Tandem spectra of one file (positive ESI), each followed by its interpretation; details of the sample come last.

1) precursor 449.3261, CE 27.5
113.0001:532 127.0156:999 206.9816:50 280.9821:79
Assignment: Unknown.

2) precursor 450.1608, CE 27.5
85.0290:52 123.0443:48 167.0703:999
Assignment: C18H28NO12+; most likely C18H24O12 as [M+NH4]+. No structure assigned.
Peak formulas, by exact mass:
85.0290: C4H5O2+
123.0443: C7H7O2+
167.0703: C9H11O3+

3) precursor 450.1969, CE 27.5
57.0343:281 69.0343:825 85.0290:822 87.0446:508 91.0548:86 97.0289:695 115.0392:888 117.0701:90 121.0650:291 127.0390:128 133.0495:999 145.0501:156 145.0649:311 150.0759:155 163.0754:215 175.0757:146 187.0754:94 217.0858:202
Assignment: osmanthuside H, OCC1(O)COC(OCC2OC(OCCc3ccc(O)cc3)C(O)C(O)C2O)C1O or a close isomer (C19H28O11, [M+NH4]+). Likely class: Phenols.
Peak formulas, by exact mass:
57.0343: C3H5O+
69.0343: C4H5O+
85.0290: C4H5O2+
87.0446: C4H7O2+
91.0548: C7H7+
97.0289: C5H5O2+
115.0392: C5H7O3+
117.0701: C9H9+
121.0650: C8H9O+
127.0390: C6H7O3+
133.0495: C5H9O4+
145.0501: C6H9O4+
145.0649: C10H9O+
150.0759: C5H12NO4+
163.0754: C10H11O2+
175.0757: C11H11O2+
187.0754: C12H11O2+
217.0858: C13H13O3+

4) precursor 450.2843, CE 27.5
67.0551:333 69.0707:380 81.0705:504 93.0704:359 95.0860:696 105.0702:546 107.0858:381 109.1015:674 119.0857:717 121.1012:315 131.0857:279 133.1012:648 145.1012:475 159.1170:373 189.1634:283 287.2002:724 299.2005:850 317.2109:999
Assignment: C25H40NO6+; most likely C25H36O6 as [M+NH4]+. No structure assigned. Likely class: Prenol lipids.
Peak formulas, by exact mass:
67.0551: C5H7+
69.0707: C5H9+
81.0705: C6H9+
93.0704: C7H9+
95.0860: C7H11+
105.0702: C8H9+
107.0858: C8H11+
109.1015: C8H13+
119.0857: C9H11+
121.1012: C9H13+
131.0857: C10H11+
133.1012: C10H13+
145.1012: C11H13+
159.1170: C12H15+
189.1634: C14H21+
287.2002: C19H27O2+
299.2005: C20H27O2+
317.2109: C20H29O3+

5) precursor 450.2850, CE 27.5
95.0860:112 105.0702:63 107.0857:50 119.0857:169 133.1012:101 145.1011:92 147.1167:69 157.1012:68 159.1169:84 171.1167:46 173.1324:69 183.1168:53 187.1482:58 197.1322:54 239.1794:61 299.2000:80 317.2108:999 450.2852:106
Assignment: C25H40NO6+; most likely C25H36O6 as [M+NH4]+. No structure assigned. Likely class: Prenol lipids.
Peak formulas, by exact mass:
95.0860: C7H11+
105.0702: C8H9+
107.0857: C8H11+
119.0857: C9H11+
133.1012: C10H13+
145.1011: C11H13+
147.1167: C11H15+
157.1012: C12H13+
159.1169: C12H15+
171.1167: C13H15+
173.1324: C13H17+
183.1168: C14H15+
187.1482: C14H19+
197.1322: C15H17+
239.1794: C18H23+
299.2000: C20H27O2+
317.2108: C20H29O3+
450.2852: precursor

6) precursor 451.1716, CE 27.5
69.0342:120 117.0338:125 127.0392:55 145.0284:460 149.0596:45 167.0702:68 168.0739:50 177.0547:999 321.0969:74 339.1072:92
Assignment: Unknown.

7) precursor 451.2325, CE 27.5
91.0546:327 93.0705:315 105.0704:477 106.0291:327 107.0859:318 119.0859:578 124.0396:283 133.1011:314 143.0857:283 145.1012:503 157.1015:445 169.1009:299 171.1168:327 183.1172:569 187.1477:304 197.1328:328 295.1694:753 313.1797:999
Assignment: Ion formula C24H35O8+; adduct and structure open.
Chance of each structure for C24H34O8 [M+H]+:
C=C1C(=O)C23C(O)CC4C(C)(C)CCC(OC(C)=O)C4(C)C2C(OC(C)=O)CC1(O)C3O: 14%
none of these: 86%
Peak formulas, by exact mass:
91.0546: C7H7+
93.0705: C7H9+
105.0704: C8H9+
107.0859: C8H11+
119.0859: C9H11+
133.1011: C10H13+
143.0857: C11H11+
145.1012: C11H13+
157.1015: C12H13+
169.1009: C13H13+
171.1168: C13H15+
183.1172: C14H15+
187.1477: C14H19+
197.1328: C15H17+
313.1797: C20H25O3+

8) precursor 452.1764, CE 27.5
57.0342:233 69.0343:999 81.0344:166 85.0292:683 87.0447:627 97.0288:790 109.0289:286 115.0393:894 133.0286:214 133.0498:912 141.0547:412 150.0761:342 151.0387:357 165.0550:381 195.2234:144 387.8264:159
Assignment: Ion formula C18H30NO12+; adduct and structure open.
Peak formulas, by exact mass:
57.0342: C3H5O+
69.0343: C4H5O+
81.0344: C5H5O+
85.0292: C4H5O2+
87.0447: C4H7O2+
97.0288: C5H5O2+
109.0289: C6H5O2+
115.0393: C5H7O3+
133.0286: C8H5O2+
133.0498: C5H9O4+
141.0547: C7H9O3+
150.0761: C5H12NO4+
151.0387: C8H7O3+
165.0550: C9H9O3+

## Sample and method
Source given for the study: Scutellaria barbata
Instrument: Q Exactive
Dataset: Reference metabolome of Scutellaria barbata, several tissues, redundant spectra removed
